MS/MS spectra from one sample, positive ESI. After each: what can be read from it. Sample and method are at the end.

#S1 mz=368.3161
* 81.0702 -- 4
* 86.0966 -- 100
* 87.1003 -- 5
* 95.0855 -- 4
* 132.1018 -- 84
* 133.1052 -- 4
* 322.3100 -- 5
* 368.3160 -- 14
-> Fragments: 322.3100 C21H40NO+, 132.1018 C6H14NO2+, 86.0966 C5H12N+. [M+H]+ of FA 16:1 amide of leucine, C22H41NO3. Estimated probability 0.94. Retention 15.6 min.

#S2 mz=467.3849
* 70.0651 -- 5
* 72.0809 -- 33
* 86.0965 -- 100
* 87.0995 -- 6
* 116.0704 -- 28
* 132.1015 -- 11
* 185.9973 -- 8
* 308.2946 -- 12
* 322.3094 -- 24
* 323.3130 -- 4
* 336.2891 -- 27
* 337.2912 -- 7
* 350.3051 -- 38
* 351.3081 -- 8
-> Peaks explained: 350.3051 C22H40NO2+, 86.0965 C5H12N+. C27H51N2O4+; most likely C27H50N2O4 as [M+H]+. No structure assigned. Class: Carboxylic acids and derivatives. Estimated probability 0.97. Retention 15.7 min.

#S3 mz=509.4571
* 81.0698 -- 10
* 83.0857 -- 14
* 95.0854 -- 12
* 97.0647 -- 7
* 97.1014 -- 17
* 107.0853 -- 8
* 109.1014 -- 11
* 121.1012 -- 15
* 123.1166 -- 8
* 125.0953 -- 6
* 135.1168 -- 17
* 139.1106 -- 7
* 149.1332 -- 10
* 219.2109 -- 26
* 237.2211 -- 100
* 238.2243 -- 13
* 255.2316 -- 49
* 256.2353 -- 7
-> Fragments: 255.2316 C16H31O2+, 237.2211 C16H29O+. The ion is C32H61O4+. Estimated probability 1.00. Retention 15.9 min.

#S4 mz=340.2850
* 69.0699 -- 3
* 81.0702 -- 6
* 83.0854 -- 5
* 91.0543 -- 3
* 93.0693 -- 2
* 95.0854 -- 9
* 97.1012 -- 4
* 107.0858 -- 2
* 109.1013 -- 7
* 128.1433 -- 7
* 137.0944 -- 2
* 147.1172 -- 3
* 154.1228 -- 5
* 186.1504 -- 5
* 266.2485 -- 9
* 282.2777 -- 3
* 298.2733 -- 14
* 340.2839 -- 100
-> Main product ions: 298.2733 C18H36NO2+, 266.2485 C17H32NO+, 128.1433 C8H18N+, 109.1013 C8H13+, 95.0854 C7H11+, 81.0702 C6H9+. Ion formula probably C20H38NO3+. Estimated probability 0.59. Retention 16.1 min.

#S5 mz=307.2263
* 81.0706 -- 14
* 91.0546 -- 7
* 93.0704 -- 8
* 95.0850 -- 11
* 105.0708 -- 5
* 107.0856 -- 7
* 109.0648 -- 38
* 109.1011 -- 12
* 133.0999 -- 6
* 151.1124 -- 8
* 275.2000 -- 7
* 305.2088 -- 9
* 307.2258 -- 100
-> Peaks explained: 109.0648 C7H9O+, 81.0706 C6H9+. The ion is C19H31O3+. Estimated probability 1.00. Retention 16.1 min.

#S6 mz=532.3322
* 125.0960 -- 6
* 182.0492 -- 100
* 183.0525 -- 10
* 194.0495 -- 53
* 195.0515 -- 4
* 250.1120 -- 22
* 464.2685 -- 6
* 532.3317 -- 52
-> Unassigned. Retention 16.3 min.

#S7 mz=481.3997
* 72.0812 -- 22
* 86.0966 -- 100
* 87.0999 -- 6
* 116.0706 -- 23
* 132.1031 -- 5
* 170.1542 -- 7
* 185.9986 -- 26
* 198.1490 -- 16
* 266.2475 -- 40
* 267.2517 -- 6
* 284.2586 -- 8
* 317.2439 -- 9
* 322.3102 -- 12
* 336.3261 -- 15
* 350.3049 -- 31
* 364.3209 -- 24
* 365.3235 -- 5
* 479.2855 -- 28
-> Fragment formulas: 266.2475 C17H32NO+, 86.0966 C5H12N+. C28H53N2O4+; most likely C28H52N2O4 as [M+H]+. No structure assigned. Estimated probability 0.96. Retention 16.4 min.

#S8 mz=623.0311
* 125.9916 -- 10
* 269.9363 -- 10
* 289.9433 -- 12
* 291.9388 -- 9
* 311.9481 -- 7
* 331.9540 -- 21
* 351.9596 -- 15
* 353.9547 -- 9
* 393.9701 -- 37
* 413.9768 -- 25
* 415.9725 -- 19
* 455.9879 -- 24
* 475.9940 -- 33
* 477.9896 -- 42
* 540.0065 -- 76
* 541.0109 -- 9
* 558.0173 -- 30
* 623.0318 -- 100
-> Not annotated. Retention 16.4 min.

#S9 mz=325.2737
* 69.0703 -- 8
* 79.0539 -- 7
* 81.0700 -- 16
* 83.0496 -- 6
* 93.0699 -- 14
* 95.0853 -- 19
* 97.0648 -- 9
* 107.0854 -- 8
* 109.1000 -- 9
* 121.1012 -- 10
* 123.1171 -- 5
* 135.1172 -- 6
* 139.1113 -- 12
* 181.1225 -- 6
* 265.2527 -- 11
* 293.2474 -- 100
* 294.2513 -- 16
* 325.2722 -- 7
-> Fragment formulas: 293.2474 C19H33O2+, 265.2527 C18H33O+, 139.1113 C9H15O+, 95.0853 C7H11+, 93.0699 C7H9+, 81.0700 C6H9+. The ion is C20H37O3+. Estimated probability 1.00. Retention 16.6 min.

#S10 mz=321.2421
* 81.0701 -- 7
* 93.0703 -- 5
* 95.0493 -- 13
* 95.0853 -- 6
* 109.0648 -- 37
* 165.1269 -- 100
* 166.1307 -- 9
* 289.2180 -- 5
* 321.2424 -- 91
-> Main product ions: 165.1269 C11H17O+, 109.0648 C7H9O+, 95.0493 C6H7O+. The ion is C20H33O3+. Estimated probability 0.92. Retention 16.7 min.
Ranked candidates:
- methyl (E)-9-(3-methyl-5-pentylfuran-2-yl)non-8-enoate, CCCCCc1cc(C)c(C=CCCCCCCC(=O)OC)o1 as [M+H]+ 27%
- methyl 9-hydroxy-9-(3-methyl-5-pentylfuran-2-yl)nonanoate, CCCCCc1cc(C)c(C(O)CCCCCCCC(=O)OC)o1 as [M+H-H2O]+ 6%
- none of these 67%

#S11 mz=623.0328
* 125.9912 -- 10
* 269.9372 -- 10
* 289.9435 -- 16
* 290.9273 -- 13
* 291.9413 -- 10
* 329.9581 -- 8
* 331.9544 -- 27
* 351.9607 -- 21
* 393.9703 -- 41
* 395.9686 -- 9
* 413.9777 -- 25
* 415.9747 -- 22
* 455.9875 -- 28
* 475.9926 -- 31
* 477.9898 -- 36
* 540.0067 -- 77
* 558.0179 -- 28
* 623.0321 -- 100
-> Unassigned. Retention 16.7 min.

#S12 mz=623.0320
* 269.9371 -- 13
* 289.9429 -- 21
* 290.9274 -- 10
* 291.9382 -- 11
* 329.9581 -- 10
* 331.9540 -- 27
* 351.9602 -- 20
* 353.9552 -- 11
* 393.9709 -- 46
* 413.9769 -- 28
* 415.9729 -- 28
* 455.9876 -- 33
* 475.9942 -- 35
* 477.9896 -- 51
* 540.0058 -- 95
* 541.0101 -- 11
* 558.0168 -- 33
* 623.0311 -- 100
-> Unassigned. Retention 16.8 min.

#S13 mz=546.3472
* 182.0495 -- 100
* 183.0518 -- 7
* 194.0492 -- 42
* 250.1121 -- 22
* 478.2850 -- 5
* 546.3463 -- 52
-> No confident match or formula. Retention 17.0 min.

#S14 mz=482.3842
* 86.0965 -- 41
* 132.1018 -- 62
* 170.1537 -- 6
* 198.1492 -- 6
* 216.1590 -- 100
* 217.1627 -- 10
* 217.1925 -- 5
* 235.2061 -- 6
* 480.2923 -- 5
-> Peaks explained: 216.1590 C11H22NO3+, 170.1537 C10H20NO+, 132.1018 C6H14NO2+, 86.0965 C5H12N+. Precursor ion composition C28H52NO5+; no structure assigned. Retention 17.1 min.

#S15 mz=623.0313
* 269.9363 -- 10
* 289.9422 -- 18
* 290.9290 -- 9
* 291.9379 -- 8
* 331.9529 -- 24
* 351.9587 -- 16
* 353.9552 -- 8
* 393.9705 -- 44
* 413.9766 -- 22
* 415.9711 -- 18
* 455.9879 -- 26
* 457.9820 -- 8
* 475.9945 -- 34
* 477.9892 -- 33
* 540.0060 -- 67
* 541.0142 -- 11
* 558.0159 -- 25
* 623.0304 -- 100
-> No annotation. Retention 17.2 min.

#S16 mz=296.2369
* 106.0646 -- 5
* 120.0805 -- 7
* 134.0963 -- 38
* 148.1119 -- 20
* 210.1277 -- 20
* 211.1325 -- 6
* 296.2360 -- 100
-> The ion is C21H30N+. Estimated probability 1.00. Retention 17.5 min.

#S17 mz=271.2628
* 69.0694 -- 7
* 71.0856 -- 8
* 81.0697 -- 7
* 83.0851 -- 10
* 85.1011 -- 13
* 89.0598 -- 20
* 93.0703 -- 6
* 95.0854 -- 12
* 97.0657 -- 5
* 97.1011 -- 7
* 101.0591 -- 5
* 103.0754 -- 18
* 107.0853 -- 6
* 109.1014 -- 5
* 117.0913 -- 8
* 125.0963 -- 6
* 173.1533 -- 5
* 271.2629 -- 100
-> Peaks explained: 117.0913 C6H13O2+, 103.0754 C5H11O2+, 95.0854 C7H11+, 85.1011 C6H13+, 83.0851 C6H11+, 71.0856 C5H11+. C17H35O2+; most likely C17H34O2 as [M+H]+. No structure assigned. Class: Fatty Acyls. Estimated probability 0.99. Retention 17.6 min.

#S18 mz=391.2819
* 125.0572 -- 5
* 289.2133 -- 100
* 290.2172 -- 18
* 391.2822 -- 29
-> Main product ions: 289.2133 C17H30NaO2+, 125.0572 C5H10NaO2+. The ion is C22H40NaO4+. Estimated probability 0.94. Retention 18.1 min.

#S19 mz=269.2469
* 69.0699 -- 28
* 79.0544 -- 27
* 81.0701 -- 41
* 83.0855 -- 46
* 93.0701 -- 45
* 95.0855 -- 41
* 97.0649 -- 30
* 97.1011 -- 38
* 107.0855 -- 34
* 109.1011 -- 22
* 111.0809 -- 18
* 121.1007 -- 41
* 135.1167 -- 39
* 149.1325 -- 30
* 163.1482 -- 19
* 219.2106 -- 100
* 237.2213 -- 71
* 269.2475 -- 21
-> Fragments: 237.2213 C16H29O+, 219.2106 C16H27+, 121.1007 C9H13+, 93.0701 C7H9+, 83.0855 C6H11+, 81.0701 C6H9+. The ion is C17H33O2+. May be an in-source fragment. Estimated probability 1.00. Retention 18.2 min.

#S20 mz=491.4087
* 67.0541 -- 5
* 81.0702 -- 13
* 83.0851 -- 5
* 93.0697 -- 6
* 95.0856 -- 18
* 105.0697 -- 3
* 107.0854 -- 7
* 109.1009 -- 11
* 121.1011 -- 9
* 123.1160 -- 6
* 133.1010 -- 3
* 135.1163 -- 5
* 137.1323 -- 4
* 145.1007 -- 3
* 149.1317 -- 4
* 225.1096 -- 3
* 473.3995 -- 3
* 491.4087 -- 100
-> Assigned ions: 95.0856 C7H11+, 81.0702 C6H9+. The ion is C31H55O4+. Estimated probability 0.99. Retention 18.3 min.

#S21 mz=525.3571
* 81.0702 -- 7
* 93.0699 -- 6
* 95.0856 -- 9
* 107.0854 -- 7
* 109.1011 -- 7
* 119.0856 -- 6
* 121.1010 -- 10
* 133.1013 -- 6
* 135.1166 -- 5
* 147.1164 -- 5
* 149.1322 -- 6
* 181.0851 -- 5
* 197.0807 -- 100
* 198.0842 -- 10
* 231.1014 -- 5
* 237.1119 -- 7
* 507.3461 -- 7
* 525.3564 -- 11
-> Ion formula probably C33H49O5+. Another ion of the same compound would help confirm this. Estimated probability 0.79. Retention 18.3 min.

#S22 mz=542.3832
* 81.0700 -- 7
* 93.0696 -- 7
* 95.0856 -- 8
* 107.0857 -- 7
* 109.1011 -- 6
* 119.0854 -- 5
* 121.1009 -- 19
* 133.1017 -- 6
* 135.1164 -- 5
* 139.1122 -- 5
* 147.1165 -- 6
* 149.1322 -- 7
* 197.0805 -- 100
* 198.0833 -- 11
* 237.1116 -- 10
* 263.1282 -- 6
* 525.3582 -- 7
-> Ion formula probably C33H52NO5+. Estimated probability 0.82. Retention 18.3 min.

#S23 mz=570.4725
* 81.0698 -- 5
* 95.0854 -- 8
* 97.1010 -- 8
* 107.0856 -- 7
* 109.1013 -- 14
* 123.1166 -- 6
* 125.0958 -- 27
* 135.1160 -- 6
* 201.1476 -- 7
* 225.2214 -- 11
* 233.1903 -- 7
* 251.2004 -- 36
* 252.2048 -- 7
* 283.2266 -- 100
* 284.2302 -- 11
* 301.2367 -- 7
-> Fragment formulas: 283.2266 C17H31O3+, 251.2004 C16H27O2+, 225.2214 C15H29O+, 125.0958 C8H13O+, 109.1013 C8H13+, 97.1010 C7H13+. Ion formula probably C33H64NO6+. Estimated probability 0.76. Retention 18.6 min.

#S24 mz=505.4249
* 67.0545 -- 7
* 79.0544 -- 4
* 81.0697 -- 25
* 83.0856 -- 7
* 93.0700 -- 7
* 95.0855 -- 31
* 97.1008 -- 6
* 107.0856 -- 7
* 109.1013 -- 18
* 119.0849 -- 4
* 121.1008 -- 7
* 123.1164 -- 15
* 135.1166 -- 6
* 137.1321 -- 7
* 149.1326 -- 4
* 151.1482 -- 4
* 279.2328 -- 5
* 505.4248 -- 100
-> Assigned ions: 95.0855 C7H11+, 81.0697 C6H9+. The ion is C32H57O4+. Estimated probability 0.99. Retention 18.6 min.

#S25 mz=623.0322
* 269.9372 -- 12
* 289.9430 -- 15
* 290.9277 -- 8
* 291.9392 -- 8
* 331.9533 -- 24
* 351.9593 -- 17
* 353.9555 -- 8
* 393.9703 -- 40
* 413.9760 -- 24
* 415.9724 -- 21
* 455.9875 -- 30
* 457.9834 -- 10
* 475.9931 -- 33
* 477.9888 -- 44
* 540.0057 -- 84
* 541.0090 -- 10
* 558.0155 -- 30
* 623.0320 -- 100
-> No annotation. Retention 18.7 min.

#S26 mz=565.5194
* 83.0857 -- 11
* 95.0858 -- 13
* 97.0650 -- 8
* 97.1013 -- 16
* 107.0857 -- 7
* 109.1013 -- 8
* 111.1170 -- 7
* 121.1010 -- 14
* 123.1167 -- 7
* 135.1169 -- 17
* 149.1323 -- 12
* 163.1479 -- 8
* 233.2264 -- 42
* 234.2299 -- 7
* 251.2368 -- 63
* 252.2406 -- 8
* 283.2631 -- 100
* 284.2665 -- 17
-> The ion is C36H69O4+. Class: Fatty Acyls. Estimated probability 1.00. Retention 18.7 min.

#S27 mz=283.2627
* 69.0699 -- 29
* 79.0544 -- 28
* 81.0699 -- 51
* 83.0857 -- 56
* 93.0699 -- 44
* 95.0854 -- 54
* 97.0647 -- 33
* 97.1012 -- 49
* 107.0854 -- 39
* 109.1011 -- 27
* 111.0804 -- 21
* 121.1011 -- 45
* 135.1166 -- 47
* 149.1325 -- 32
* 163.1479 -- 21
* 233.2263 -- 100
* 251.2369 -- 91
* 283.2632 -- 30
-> The ion is C18H35O2+. Estimated probability 1.00. Retention 18.7 min.

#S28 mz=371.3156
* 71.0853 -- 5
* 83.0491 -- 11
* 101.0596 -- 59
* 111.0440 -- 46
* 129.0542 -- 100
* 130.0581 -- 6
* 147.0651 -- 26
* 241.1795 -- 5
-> Main product ions: 147.0651 C6H11O4+, 129.0542 C6H9O3+, 111.0440 C6H7O2+, 101.0596 C5H9O2+. Neutral formula C22H42O4 ([M+H]+); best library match Di(2-ethylhexyl) adipate, SMILES CCCCC(CC)COC(=O)CCCCC(=O)OCC(CC)CCCC. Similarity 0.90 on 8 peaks. Retention 18.8 min.

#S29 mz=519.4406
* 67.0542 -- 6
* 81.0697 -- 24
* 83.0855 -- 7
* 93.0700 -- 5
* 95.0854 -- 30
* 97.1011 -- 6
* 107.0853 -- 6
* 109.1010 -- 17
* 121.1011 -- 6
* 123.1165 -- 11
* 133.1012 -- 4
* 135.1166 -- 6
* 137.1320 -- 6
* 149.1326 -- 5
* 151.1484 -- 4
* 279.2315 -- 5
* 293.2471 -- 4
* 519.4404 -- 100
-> Assigned ions: 135.1166 C10H15+, 123.1165 C9H15+, 109.1010 C8H13+, 95.0854 C7H11+, 83.0855 C6H11+, 81.0697 C6H9+. Ion formula probably C33H59O4+. Estimated probability 0.52. Retention 19.2 min.

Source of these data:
Organism or sample type: Pseudoalteromonas
Acquired on: impact II
Preparation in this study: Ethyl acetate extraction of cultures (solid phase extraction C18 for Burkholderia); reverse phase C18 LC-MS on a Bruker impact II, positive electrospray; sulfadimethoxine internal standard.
Material: bacterial culture from coral isolate
Extract: fresh (wet) material
